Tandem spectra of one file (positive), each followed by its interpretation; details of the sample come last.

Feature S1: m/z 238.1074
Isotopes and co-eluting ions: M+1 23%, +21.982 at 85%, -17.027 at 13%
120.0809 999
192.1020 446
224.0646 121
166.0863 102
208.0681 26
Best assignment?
Composition C12H16NO4+; not identified further. Confidence 1.00. Observed at 8.0 min. Energy setting: 32.
Annotated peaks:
  192.1020 = C11H14NO2+ (CH2O2 lost)
  166.0863 = C9H12NO2+ (C3H4O2 lost)
  120.0809 = C8H10N+

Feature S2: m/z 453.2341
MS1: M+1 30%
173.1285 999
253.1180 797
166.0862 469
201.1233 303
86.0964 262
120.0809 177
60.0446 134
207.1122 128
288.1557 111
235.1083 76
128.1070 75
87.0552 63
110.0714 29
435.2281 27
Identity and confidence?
C21H33N4O7+; most likely C21H32N4O7 as [M+H]+. No structure assigned. Confidence 1.00. Observed at 8.0 min. Energy setting: 32.
Chance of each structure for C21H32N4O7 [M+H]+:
  CCC(C)C(NC(=O)C(N)CO)C(=O)NC(CO)C(=O)NC(Cc1ccccc1)C(=O)O (in silico) 0.15
  CC(C)CC(NC(=O)C(N)CO)C(=O)NC(CO)C(=O)NC(Cc1ccccc1)C(=O)O (in silico) 0.03
  something else 0.82
Annotated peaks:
  288.1557 = C12H22N3O5+
  253.1180 = C12H17N2O4+
  235.1083 = C12H15N2O3+
  207.1122 = C11H15N2O2+
  201.1233 = C9H17N2O3+
  173.1285 = C8H17N2O2+
  166.0862 = C9H12NO2+
  128.1070 = C7H14NO+
  120.0809 = C8H10N+
  87.0552 = C3H7N2O+
  86.0964 = C5H12N+
  60.0446 = C2H6NO+

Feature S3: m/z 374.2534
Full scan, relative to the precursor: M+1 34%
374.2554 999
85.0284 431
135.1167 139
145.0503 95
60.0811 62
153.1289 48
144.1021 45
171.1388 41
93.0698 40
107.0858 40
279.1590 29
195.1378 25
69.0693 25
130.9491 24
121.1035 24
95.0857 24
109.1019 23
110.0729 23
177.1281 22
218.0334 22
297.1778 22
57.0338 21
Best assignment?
Lipid: CAR 12:1;O2 (C19H35NO6, [M+H]+). Observed at 8.0 min. Energy setting: 32.
Annotated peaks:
  374.2554 = C19H36NO6+ (precursor)
  279.1590 = C16H23O4+ (C3H13NO2 lost)
  195.1378 = C12H19O2+
  177.1281 = C12H17O+
  171.1388 = C10H19O2+
  145.0503 = C6H9O4+
  144.1021 = C7H14NO2+
  135.1167 = C10H15+
  109.1019 = C8H13+
  107.0858 = C8H11+
  95.0857 = C7H11+
  93.0698 = C7H9+
  85.0284 = C4H5O2+
  69.0693 = C5H9+
  60.0811 = C3H10N+
  57.0338 = C3H5O+

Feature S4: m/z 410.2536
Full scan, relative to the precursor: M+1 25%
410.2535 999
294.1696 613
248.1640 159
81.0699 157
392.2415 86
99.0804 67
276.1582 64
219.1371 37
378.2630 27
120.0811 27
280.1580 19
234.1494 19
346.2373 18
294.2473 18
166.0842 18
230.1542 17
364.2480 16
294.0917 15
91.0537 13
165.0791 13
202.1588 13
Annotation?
Composition C22H36NO6+; not identified further. Confidence 0.99. Observed at 8.0 min. Energy setting: 32.
Annotated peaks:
  410.2535 = C22H36NO6+ (precursor)
  294.1696 = C16H24NO4+
  248.1640 = C15H22NO2+
  219.1371 = C14H19O2+
  120.0811 = C8H10N+
  99.0804 = C6H11O+
  81.0699 = C6H9+

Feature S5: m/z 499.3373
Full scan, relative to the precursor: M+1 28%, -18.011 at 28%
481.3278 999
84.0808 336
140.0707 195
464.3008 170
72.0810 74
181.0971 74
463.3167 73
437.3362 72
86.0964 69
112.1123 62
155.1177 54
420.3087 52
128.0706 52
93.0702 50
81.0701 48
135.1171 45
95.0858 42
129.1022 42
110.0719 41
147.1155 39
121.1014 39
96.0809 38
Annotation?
Best ion formula, uncertain: C26H47N2O7+. Confidence 0.59. Observed at 7.8 min. Energy setting: 32.
Annotated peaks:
  481.3278 = C26H45N2O6+ (H2O lost)
  464.3008 = C26H42NO6+ (H2O + NH3 lost)
  463.3167 = C26H43N2O5+ (2 H2O lost)
  437.3362 = C25H45N2O4+ (CH2O3 lost)
  181.0971 = C9H13N2O2+
  155.1177 = C8H15N2O+
  140.0707 = C7H10NO2+
  135.1171 = C10H15+
  129.1022 = C6H13N2O+
  128.0706 = C6H10NO2+
  112.1123 = C7H14N+
  95.0858 = C7H11+
  93.0702 = C7H9+
  86.0964 = C5H12N+
  84.0808 = C5H10N+
  81.0701 = C6H9+
  72.0810 = C4H10N+

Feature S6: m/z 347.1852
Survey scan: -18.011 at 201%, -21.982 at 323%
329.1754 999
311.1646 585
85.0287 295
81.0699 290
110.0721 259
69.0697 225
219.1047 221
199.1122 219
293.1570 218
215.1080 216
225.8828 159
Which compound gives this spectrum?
Composition C20H27O5+; not identified further. Confidence 0.99. Observed at 7.9 min. Energy setting: 32.
Annotated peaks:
  329.1754 = C20H25O4+ (H2O lost)
  311.1646 = C20H23O3+ (2 H2O lost)
  199.1122 = C14H15O+
  85.0287 = C4H5O2+
  81.0699 = C6H9+
  69.0697 = C5H9+

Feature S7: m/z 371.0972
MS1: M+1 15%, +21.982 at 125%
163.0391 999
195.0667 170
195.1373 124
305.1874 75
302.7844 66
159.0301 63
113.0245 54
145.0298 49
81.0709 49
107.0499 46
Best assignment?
Composition C16H19O10+; not identified further. Confidence 0.92. Observed at 7.8 min. Energy setting: 32.
Chance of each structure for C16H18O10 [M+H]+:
  O=C(C=Cc1ccc(O)c(O)c1)OC1CC(O)(C(=O)O)C(O)C(O)C1O 0.12
  something else 0.88
Annotated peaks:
  163.0391 = C9H7O3+
  107.0499 = C7H7O+
  81.0709 = C6H9+

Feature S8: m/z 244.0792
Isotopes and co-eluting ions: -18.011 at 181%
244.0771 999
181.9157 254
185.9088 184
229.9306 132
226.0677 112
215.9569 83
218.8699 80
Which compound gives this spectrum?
Unassigned. Observed at 8.1 min. Energy setting: 32.

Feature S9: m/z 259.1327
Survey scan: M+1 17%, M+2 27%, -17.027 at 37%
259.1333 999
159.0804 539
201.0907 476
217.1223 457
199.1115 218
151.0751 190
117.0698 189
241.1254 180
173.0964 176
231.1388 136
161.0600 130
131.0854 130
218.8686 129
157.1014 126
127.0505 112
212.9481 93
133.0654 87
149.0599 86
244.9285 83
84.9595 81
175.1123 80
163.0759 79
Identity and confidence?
Composition C16H19O3+; not identified further. Confidence 1.00. Observed at 8.0 min. Energy setting: 32.
Annotated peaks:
  259.1333 = C16H19O3+ (precursor)
  231.1388 = C15H19O2+ (CO lost)
  217.1223 = C14H17O2+ (C2H2O lost)
  201.0907 = C13H13O2+ (C3H6O lost)
  199.1115 = C14H15O+ (C2H4O2 lost)
  175.1123 = C12H15O+ (C4H4O2 lost)
  173.0964 = C12H13O+ (C4H6O2 lost)
  163.0759 = C10H11O2+ (C6H8O lost)
  161.0600 = C10H9O2+ (C6H10O lost)
  159.0804 = C11H11O+
  157.1014 = C12H13+
  151.0751 = C9H11O2+
  149.0599 = C9H9O2+
  133.0654 = C9H9O+
  131.0854 = C10H11+
  117.0698 = C9H9+

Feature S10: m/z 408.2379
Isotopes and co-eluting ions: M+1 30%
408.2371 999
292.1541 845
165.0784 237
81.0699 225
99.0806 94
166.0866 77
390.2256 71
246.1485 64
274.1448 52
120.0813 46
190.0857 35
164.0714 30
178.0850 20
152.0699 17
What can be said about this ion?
Composition C22H34NO6+; not identified further. Confidence 0.99. Observed at 8.1 min. Energy setting: 32.
Annotated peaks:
  408.2371 = C22H34NO6+ (precursor)
  292.1541 = C16H22NO4+
  274.1448 = C16H20NO3+
  246.1485 = C15H20NO2+
  190.0857 = C11H12NO2+
  166.0866 = C9H12NO2+
  165.0784 = C9H11NO2+•
  120.0813 = C8H10N+
  99.0806 = C6H11O+
  81.0699 = C6H9+

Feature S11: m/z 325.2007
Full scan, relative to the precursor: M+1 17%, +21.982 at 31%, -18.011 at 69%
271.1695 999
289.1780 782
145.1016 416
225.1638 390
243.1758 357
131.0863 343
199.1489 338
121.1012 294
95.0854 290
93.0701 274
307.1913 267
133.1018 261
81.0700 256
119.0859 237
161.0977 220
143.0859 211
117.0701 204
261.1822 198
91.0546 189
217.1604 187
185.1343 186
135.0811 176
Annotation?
Composition C18H29O5+; not identified further. Confidence 1.00. Observed at 7.9 min. Energy setting: 32.
Annotated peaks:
  307.1913 = C18H27O4+ (H2O lost)
  271.1695 = C18H23O2+ (3 H2O lost)
  225.1638 = C17H21+
  199.1489 = C15H19+
  145.1016 = C11H13+
  143.0859 = C11H11+
  135.0811 = C9H11O+
  133.1018 = C10H13+
  131.0863 = C10H11+
  121.1012 = C9H13+
  119.0859 = C9H11+
  117.0701 = C9H9+
  95.0854 = C7H11+
  93.0701 = C7H9+
  91.0546 = C7H7+
  81.0700 = C6H9+

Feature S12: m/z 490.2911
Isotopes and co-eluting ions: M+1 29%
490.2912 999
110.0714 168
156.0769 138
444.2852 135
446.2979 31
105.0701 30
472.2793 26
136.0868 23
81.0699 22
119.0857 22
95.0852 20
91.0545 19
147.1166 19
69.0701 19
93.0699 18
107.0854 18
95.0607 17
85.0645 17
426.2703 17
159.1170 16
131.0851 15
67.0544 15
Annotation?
Level 3: related to the [M+H]+ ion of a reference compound, CC12CCC(O)CC1CCC1C2C(O)CC2(C)C1CCC2(O)C(CO)NC(Cc1cnc[nH]1)C(=O)O, with -CH4 (-16.0313 Da). 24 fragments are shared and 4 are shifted. Ion C26H40N3O6+, neutral C26H39N3O6. The scaffold is a hypothesis. Observed at 7.7 min. Energy setting: 32.
Annotated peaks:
  490.2912 = C26H40N3O6+ (precursor)
  444.2852 = C25H38N3O4+ (CH2O2 lost)
  159.1170 = C12H15+
  156.0769 = C6H10N3O2+
  147.1166 = C11H15+
  131.0851 = C10H11+
  119.0857 = C9H11+
  110.0714 = C5H8N3+
  107.0854 = C8H11+
  105.0701 = C8H9+
  95.0852 = C7H11+
  95.0607 = C5H7N2+
  93.0699 = C7H9+
  91.0545 = C7H7+
  81.0699 = C6H9+

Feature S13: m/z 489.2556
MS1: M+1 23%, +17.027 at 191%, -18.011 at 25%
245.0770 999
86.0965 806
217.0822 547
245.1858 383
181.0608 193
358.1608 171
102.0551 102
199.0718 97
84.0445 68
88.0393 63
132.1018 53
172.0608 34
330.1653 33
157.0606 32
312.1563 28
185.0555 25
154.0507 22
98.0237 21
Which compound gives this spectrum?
C21H37N4O9+; most likely C21H36N4O9 as [M+H]+. No structure assigned. Likely class: Polypeptides. Confidence 1.00. Observed at 7.7 min. Energy setting: 32.
Annotated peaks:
  358.1608 = C15H24N3O7+
  245.1858 = C12H25N2O3+
  245.0770 = C9H13N2O6+
  217.0822 = C8H13N2O5+
  199.0718 = C8H11N2O4+
  181.0608 = C8H9N2O3+
  132.1018 = C6H14NO2+
  102.0551 = C4H8NO2+
  88.0393 = C3H6NO2+
  86.0965 = C5H12N+
  84.0445 = C4H6NO+

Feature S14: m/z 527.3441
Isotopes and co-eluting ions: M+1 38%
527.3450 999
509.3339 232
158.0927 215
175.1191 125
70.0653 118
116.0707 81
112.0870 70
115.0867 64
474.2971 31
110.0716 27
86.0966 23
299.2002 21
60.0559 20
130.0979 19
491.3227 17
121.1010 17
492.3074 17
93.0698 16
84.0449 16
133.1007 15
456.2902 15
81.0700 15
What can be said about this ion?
C26H47N4O7+; most likely C26H46N4O7 as [M+H]+. No structure assigned. Confidence 0.96. Observed at 7.7 min. Energy setting: 32.
Annotated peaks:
  527.3450 = C26H47N4O7+ (precursor)
  509.3339 = C26H45N4O6+ (H2O lost)
  492.3074 = C26H42N3O6+ (H2O + NH3 lost)
  491.3227 = C26H43N4O5+ (2 H2O lost)
  474.2971 = C26H40N3O5+ (2 H2O + NH3 lost)
  175.1191 = C6H15N4O2+
  158.0927 = C6H12N3O2+
  133.1007 = C10H13+
  130.0979 = C5H12N3O+
  121.1010 = C9H13+
  116.0707 = C5H10NO2+
  115.0867 = C5H11N2O+
  112.0870 = C5H10N3+
  110.0716 = C5H8N3+
  93.0698 = C7H9+
  86.0966 = C5H12N+
  84.0449 = C4H6NO+
  81.0700 = C6H9+
  70.0653 = C4H8N+

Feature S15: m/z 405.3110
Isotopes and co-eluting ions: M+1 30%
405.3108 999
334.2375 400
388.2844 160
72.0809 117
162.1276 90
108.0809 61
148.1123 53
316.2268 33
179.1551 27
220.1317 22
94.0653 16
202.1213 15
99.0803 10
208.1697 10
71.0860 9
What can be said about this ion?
Composition C24H41N2O3+; not identified further. Confidence 0.98. Observed at 8.1 min. Energy setting: 32.
Annotated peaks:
  405.3108 = C24H41N2O3+ (precursor)
  388.2844 = C24H38NO3+ (NH3 lost)
  334.2375 = C20H32NO3+ (C4H9N lost)
  316.2268 = C20H30NO2+ (C4H11NO lost)
  179.1551 = C11H19N2+
  162.1276 = C11H16N+
  148.1123 = C10H14N+
  108.0809 = C7H10N+
  72.0809 = C4H10N+

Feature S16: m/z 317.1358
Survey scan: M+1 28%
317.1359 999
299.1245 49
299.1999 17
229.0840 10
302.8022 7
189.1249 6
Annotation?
Composition C16H22NaO5+; not identified further. Confidence 0.93. Observed at 8.0 min. Energy setting: 32.
Annotated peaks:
  317.1359 = C16H22NaO5+ (precursor)
  299.1245 = C16H20NaO4+ (H2O lost)
  229.0840 = C12H14NaO3+ (C4H8O2 lost)
  189.1249 = C11H18NaO+

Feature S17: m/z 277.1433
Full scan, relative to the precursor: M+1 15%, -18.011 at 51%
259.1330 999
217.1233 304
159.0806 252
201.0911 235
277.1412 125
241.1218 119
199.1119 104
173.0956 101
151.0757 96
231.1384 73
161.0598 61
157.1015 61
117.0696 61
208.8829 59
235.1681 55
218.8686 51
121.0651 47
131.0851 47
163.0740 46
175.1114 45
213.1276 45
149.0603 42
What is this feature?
Composition C16H21O4+; not identified further. Confidence 0.99. Observed at 8.0 min. Energy setting: 32.
Annotated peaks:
  277.1412 = C16H21O4+ (precursor)
  259.1330 = C16H19O3+ (H2O lost)
  241.1218 = C16H17O2+ (2 H2O lost)
  231.1384 = C15H19O2+ (CH2O2 lost)
  217.1233 = C14H17O2+ (C2H4O2 lost)
  213.1276 = C15H17O+ (CH2O2 + H2O lost)
  201.0911 = C13H13O2+ (C3H8O2 lost)
  199.1119 = C14H15O+ (C2H6O3 lost)
  175.1114 = C12H15O+
  173.0956 = C12H13O+
  161.0598 = C10H9O2+
  159.0806 = C11H11O+
  157.1015 = C12H13+
  151.0757 = C9H11O2+
  149.0603 = C9H9O2+
  131.0851 = C10H11+
  121.0651 = C8H9O+
  117.0696 = C9H9+

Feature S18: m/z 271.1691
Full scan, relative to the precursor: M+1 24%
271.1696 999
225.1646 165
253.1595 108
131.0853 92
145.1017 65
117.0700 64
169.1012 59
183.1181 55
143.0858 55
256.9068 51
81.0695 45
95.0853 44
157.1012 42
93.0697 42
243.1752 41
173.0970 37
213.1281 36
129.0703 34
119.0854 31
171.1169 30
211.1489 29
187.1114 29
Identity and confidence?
Composition C18H23O2+; not identified further. Confidence 0.99. Observed at 7.9 min. Energy setting: 32.
Annotated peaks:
  271.1696 = C18H23O2+ (precursor)
  253.1595 = C18H21O+ (H2O lost)
  243.1752 = C17H23O+ (CO lost)
  225.1646 = C17H21+ (CH2O2 lost)
  213.1281 = C15H17O+ (C3H6O lost)
  211.1489 = C16H19+ (C2H4O2 lost)
  187.1114 = C13H15O+ (C5H8O lost)
  173.0970 = C12H13O+ (C6H10O lost)
  171.1169 = C13H15+
  169.1012 = C13H13+
  157.1012 = C12H13+
  145.1017 = C11H13+
  143.0858 = C11H11+
  131.0853 = C10H11+
  129.0703 = C10H9+
  119.0854 = C9H11+
  117.0700 = C9H9+
  95.0853 = C7H11+
  93.0697 = C7H9+
  81.0695 = C6H9+

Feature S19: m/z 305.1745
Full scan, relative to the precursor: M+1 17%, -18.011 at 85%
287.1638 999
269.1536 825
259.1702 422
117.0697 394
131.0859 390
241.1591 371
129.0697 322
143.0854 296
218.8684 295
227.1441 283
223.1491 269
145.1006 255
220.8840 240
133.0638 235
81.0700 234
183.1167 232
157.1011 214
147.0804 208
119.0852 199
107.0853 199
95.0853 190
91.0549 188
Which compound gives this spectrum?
Unassigned. Observed at 8.1 min. Energy setting: 32.

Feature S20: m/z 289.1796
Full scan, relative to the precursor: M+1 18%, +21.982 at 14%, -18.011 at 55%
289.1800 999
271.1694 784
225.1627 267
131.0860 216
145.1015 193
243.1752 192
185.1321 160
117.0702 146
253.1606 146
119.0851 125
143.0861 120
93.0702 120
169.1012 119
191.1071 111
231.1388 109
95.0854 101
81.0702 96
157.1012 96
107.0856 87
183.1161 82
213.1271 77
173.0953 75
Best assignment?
Composition C18H25O3+; not identified further. Confidence 0.99. Observed at 7.9 min. Energy setting: 32.
Annotated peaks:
  289.1800 = C18H25O3+ (precursor)
  271.1694 = C18H23O2+ (H2O lost)
  243.1752 = C17H23O+ (CH2O2 lost)
  231.1388 = C15H19O2+ (C3H6O lost)
  213.1271 = C15H17O+ (C3H8O2 lost)
  191.1071 = C12H15O2+ (C6H10O lost)
  185.1321 = C14H17+
  183.1161 = C14H15+
  173.0953 = C12H13O+
  169.1012 = C13H13+
  157.1012 = C12H13+
  145.1015 = C11H13+
  143.0861 = C11H11+
  131.0860 = C10H11+
  119.0851 = C9H11+
  117.0702 = C9H9+
  107.0856 = C8H11+
  95.0854 = C7H11+
  93.0702 = C7H9+
  81.0702 = C6H9+

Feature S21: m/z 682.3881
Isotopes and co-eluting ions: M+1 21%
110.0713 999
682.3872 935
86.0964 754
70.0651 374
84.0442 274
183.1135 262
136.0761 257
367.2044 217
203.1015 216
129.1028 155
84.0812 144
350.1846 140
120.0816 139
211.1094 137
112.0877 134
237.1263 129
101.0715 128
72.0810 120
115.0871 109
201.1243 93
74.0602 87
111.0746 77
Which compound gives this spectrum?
C30H52N9O9+; most likely C30H51N9O9 as [M+H]+. No structure assigned. Confidence 0.92. Observed at 7.8 min. Energy setting: 32.
Chance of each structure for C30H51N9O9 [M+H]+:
  CCC(C)C(NC(=O)C(CCCNC(=N)N)NC(=O)C(NC(=O)C1CCC(=O)N1)C(C)C)C(=O)N1CCCC1C(=O)NC(CO)C(=O)O (in silico) 0.13
  something else 0.87
Annotated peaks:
  682.3872 = C30H52N9O9+ (precursor)
  367.2044 = C11H27N8O6+
  350.1846 = C17H20N9+
  237.1263 = C15H15N3+•
  201.1243 = C9H17N2O3+
  183.1135 = C9H15N2O2+
  136.0761 = C8H10NO+
  129.1028 = C6H13N2O+
  120.0816 = C8H10N+
  115.0871 = C5H11N2O+
  112.0877 = C5H10N3+
  110.0713 = C5H8N3+
  101.0715 = C4H9N2O+
  86.0964 = C5H12N+
  84.0812 = C5H10N+
  84.0442 = C4H6NO+
  74.0602 = C3H8NO+
  72.0810 = C4H10N+
  70.0651 = C4H8N+

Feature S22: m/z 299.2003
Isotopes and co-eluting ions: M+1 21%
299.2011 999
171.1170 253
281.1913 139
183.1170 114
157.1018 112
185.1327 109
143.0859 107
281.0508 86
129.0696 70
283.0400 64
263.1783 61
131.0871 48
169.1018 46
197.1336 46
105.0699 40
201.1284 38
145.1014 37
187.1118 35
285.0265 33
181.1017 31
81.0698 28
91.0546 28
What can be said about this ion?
Composition C20H27O2+; not identified further. Confidence 1.00. Observed at 7.9 min. Energy setting: 32.
Annotated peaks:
  299.2011 = C20H27O2+ (precursor)
  201.1284 = C14H17O+ (C6H10O lost)
  187.1118 = C13H15O+
  185.1327 = C14H17+
  183.1170 = C14H15+
  181.1017 = C14H13+
  171.1170 = C13H15+
  169.1018 = C13H13+
  157.1018 = C12H13+
  145.1014 = C11H13+
  143.0859 = C11H11+
  129.0696 = C10H9+
  105.0699 = C8H9+
  91.0546 = C7H7+
  81.0698 = C6H9+

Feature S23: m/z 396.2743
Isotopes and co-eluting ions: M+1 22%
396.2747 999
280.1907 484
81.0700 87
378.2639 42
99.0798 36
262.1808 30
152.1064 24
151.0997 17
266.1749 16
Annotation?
Best ion formula, uncertain: C22H38NO5+. Confidence 0.66. Observed at 7.7 min. Energy setting: 32.
Annotated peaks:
  396.2747 = C22H38NO5+ (precursor)
  378.2639 = C22H36NO4+ (H2O lost)
  280.1907 = C16H26NO3+
  262.1808 = C16H24NO2+
  152.1064 = C9H14NO+
  99.0798 = C6H11O+
  81.0700 = C6H9+

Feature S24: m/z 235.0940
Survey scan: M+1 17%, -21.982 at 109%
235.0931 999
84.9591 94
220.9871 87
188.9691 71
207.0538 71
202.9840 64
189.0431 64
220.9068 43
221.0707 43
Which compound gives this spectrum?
No annotation. Observed at 8.0 min. Energy setting: 32.

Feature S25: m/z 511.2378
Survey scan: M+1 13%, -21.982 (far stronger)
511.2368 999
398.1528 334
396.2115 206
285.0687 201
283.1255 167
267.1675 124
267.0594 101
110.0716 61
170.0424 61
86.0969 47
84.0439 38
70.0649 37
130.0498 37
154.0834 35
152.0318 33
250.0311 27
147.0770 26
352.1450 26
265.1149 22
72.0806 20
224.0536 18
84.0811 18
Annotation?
C21H36N4NaO9+; most likely C21H36N4O9 as [M+Na]+. No structure assigned. Likely class: Polypeptides. Confidence 0.99. Observed at 7.7 min. Energy setting: 32.
Annotated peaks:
  511.2368 = C21H36N4NaO9+ (precursor)
  398.1528 = C15H25N3NaO8+
  396.2115 = C17H31N3NaO6+
  283.1255 = C8H19N4O7+
  267.1675 = C12H24N2NaO3+
  267.0594 = C9H12N2NaO6+
  265.1149 = C8H17N4O6+
  250.0311 = C6H8N3O8+
  224.0536 = C8H11NNaO5+
  170.0424 = C5H9NNaO4+
  154.0834 = C6H13NNaO2+
  152.0318 = C5H7NNaO3+
  147.0770 = C5H11N2O3+
  130.0498 = C5H8NO3+
  110.0716 = C5H8N3+
  86.0969 = C5H12N+
  84.0811 = C5H10N+
  84.0439 = C4H6NO+
  72.0806 = C4H10N+
  70.0649 = C4H8N+

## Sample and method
Sample origin: Homo sapiens
Acquired on: Thermo Q Exactive HF-X Orbitrap
Clinical group: normal semen quality
Material: seminal plasma
Birth outcome: Not-live birth
Sample: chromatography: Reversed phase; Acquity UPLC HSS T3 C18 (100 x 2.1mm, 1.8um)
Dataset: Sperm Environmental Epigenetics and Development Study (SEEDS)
